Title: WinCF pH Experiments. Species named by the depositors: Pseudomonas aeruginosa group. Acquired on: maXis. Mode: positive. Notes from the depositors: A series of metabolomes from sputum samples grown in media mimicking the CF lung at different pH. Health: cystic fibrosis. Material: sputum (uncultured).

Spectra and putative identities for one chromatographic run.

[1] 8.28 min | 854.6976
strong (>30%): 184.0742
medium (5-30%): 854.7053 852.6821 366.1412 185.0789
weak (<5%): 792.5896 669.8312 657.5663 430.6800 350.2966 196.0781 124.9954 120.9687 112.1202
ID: [M+H]+ of PC O-42:3, C50H96NO7P (rule-based lipid annotation).

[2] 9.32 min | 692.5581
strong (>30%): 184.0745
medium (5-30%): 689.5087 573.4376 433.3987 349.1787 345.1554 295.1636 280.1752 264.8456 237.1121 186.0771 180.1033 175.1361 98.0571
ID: [M+H]+ of PC O-30:0, C38H78NO7P (rule-based lipid annotation). Only the total of carbons and double bonds is known.

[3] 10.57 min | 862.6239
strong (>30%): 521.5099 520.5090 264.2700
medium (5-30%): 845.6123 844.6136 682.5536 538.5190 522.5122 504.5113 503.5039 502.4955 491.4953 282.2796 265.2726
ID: Tentative: Hex2Cer 18:1;O2/16:0 (C46H87NO13, [M+H]+).

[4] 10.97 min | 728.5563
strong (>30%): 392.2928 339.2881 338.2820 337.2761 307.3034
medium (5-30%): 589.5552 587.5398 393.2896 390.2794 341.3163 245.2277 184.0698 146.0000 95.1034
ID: Main product ions: 589.5552 C39H73O3+, 339.2881 C21H39O3+, 245.2277 C18H29+. Composition C41H79NO7P+; not identified further. Likely class: Glycerophospholipids.

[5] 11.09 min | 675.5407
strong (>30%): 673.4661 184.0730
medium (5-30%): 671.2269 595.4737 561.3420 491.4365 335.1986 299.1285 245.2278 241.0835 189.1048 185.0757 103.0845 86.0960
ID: [M+H]+ of SM 32:1;O2, C37H75N2O6P (rule-based lipid annotation).

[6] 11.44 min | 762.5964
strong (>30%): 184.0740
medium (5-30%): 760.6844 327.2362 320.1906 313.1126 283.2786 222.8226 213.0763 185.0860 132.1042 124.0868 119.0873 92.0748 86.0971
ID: PC 34:0, C42H84NO8P, [M+H]+; phosphatidylcholine by its class-specific fragments.

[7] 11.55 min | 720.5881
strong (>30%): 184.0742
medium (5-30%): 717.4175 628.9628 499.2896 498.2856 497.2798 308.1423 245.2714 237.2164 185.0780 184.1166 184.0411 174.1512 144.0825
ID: ether phosphatidylcholine; PC O-32:0; C40H82NO7P; [M+H]+.

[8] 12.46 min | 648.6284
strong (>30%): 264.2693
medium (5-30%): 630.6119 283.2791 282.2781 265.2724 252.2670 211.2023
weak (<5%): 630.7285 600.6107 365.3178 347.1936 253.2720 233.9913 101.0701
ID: Level 3: Cer 18:1;O2/24:1 | C42H81NO3 | [M+H]+.

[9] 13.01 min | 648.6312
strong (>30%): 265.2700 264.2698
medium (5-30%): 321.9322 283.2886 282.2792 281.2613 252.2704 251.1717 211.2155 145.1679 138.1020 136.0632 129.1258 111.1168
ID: Fragments are those of a ceramide. Mass fits Cer 18:1;O2/24:1, C42H81NO3, as [M+H]+. Double-bond positions are not determined.

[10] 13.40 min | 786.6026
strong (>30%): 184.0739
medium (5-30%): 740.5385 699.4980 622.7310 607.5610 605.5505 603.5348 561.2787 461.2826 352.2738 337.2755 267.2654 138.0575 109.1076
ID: phosphatidylcholine; PC 36:2; C44H84NO8P; [M+H]+.
